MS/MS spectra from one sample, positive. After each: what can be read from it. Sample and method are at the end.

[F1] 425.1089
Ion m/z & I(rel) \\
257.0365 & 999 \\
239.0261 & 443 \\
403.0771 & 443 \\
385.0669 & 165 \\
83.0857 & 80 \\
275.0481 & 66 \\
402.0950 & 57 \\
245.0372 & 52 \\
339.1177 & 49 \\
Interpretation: Unassigned. Eluted at 42 s.

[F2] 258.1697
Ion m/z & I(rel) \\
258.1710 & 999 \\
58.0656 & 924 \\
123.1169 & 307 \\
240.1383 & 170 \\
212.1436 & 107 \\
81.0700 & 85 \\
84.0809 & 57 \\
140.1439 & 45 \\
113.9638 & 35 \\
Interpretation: C13H24NO4+; most likely C13H23NO4 as [M+H]+. No structure assigned. Estimated probability 0.99. Eluted at 55 s.
Annotated peaks: 58.0656 C3H8N+ | 81.0700 C6H9+ | 84.0809 C5H10N+ | 123.1169 C9H15+ | 140.1439 C9H18N+ | 258.1710 precursor
Ranked candidates for C13H23NO4 [M+H]+: 0.35 4-oxo-4-(2,2,6,6-tetramethylpiperidin-4-yl)oxybutanoic acid, CC1(C)CC(OC(=O)CCC(=O)O)CC(C)(C)N1 | 0.03 COC(=O)CC(=O)OC1CC(C)(C)NC(C)(C)C1 | 0.62 other

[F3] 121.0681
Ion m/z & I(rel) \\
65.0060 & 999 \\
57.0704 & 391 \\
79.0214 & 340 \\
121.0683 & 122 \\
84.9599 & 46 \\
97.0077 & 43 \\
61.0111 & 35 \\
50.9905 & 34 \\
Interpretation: C5H13OS+; most likely C5H12OS as [M+H]+. No structure assigned. Estimated probability 0.96. Eluted at 62 s.
Annotated peaks: 57.0704 C4H9+ | 65.0060 CH5OS+ | 79.0214 C2H7OS+ | 121.0683 precursor

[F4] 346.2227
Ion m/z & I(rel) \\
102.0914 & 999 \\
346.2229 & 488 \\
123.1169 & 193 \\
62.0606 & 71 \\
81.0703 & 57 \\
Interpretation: C17H32NO6+; most likely C17H31NO6 as [M+H]+. No structure assigned. Estimated probability 0.99. Eluted at 67 s.
Annotated peaks: 62.0606 C2H8NO+ | 81.0703 C6H9+ | 102.0914 C5H12NO+ | 123.1169 C9H15+ | 346.2229 precursor
Ranked candidates for C17H31NO6 [M+H]+: 0.16 CC1(C)CC(OC(=O)CCC(=O)OCCO)CC(C)(C)N1CCO (in silico) | 0.05 CC1(C)CC(OCCOC(=O)CCC(=O)O)CC(C)(C)N1CCO (in silico) | 0.79 other

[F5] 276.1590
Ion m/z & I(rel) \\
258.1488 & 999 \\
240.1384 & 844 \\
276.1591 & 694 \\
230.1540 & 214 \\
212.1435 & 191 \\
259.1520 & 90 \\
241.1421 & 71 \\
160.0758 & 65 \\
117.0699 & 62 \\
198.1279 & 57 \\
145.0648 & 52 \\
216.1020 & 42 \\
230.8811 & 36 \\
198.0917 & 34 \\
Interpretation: C16H22NO3+; most likely C16H21NO3 as [M+H]+. No structure assigned. Estimated probability 0.77. Eluted at 55 s.
Annotated peaks: 117.0699 C9H9+ | 145.0648 C10H9O+ | 160.0758 C10H10NO+ | 198.1279 C14H16N+ | 212.1435 C15H18N+ | 216.1020 C13H14NO2+ | 230.1540 C15H20NO+ | 240.1384 C16H18NO+ | 258.1488 C16H20NO2+ | 276.1591 precursor

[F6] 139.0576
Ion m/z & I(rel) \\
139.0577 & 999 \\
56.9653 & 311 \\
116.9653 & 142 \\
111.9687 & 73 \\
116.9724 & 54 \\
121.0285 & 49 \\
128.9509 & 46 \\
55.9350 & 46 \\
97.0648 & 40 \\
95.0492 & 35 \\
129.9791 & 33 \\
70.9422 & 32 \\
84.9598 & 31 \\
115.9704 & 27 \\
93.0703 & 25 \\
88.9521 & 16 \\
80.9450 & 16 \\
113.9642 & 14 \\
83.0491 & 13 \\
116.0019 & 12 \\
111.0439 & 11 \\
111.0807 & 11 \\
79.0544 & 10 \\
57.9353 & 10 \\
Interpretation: No annotation. Eluted at 28 s.

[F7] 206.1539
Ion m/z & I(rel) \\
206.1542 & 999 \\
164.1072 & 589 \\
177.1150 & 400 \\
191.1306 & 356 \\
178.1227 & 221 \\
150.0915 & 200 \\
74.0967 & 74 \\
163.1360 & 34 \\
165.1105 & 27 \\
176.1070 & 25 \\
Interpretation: C13H20NO+; most likely C13H19NO as [M+H]+. No structure assigned. Estimated probability 0.92. Eluted at 83 s.
Annotated peaks: 74.0967 C4H12N+ | 150.0915 C9H12NO+ | 164.1072 C10H14NO+ | 176.1070 C11H14NO+ | 178.1227 C11H16NO+ | 191.1306 C12H17NO+• | 206.1542 precursor

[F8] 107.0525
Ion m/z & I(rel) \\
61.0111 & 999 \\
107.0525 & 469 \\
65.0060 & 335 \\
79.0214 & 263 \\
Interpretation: C4H11OS+; most likely C4H10OS as [M+H]+. No structure assigned. Estimated probability 0.97. Eluted at 28 s.
Annotated peaks: 61.0111 C2H5S+ | 65.0060 CH5OS+ | 79.0214 C2H7OS+ | 107.0525 precursor
Ranked candidates for C4H10OS [M+H]+: 0.17 Diethyl sulfoxide, CCS(=O)CC | 0.04 C=[SH](=O)CCC | 0.79 other

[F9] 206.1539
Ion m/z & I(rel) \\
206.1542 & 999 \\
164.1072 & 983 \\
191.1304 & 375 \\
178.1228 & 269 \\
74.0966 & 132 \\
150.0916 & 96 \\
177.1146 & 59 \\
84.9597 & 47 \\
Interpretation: C13H20NO+; most likely C13H19NO as [M+H]+. No structure assigned. Estimated probability 0.92. Eluted at 62 s.
Annotated peaks: 74.0966 C4H12N+ | 150.0916 C9H12NO+ | 164.1072 C10H14NO+ | 178.1228 C11H16NO+ | 191.1304 C12H17NO+• | 206.1542 precursor

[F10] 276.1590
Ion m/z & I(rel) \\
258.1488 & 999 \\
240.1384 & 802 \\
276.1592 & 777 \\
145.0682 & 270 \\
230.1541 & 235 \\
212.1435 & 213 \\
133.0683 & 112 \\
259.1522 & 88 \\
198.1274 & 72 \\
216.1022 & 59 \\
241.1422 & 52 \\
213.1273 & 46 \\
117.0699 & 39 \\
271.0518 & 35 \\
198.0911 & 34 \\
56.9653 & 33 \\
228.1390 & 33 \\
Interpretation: C16H22NO3+; most likely C16H21NO3 as [M+H]+. No structure assigned. Estimated probability 0.94. Eluted at 86 s.
Annotated peaks: 198.1274 C14H16N+ | 212.1435 C15H18N+ | 213.1273 C15H17O+ | 216.1022 C13H14NO2+ | 230.1541 C15H20NO+ | 240.1384 C16H18NO+ | 258.1488 C16H20NO2+ | 276.1592 precursor

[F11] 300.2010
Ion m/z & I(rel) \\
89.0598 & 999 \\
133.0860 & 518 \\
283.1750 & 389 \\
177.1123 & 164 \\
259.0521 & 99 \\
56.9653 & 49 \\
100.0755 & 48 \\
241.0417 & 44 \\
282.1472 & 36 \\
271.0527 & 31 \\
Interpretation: [M+NH4]+ of C12H26O7: Hexaethylene glycol, OCCOCCOCCOCCOCCOCCO. Estimated probability 0.92. Eluted at 87 s.
Annotated peaks: 89.0598 C4H9O2+ | 133.0860 C6H13O3+ | 283.1750 C12H27O7+
Ranked candidates for C12H26O7 [M+NH4]+: 0.92 Hexaethylene glycol, OCCOCCOCCOCCOCCOCCO | 0.08 other

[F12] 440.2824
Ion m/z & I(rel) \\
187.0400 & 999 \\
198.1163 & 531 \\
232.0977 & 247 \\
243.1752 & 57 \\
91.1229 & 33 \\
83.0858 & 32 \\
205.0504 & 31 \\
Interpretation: Unassigned. Eluted at 43 s.

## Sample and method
Source given for the study: environmental samples
Acquired on: Q Exactive
Preparation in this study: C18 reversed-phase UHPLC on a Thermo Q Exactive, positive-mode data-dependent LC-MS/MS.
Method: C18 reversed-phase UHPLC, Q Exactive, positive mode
Dataset: EMP 500 Metabolomics
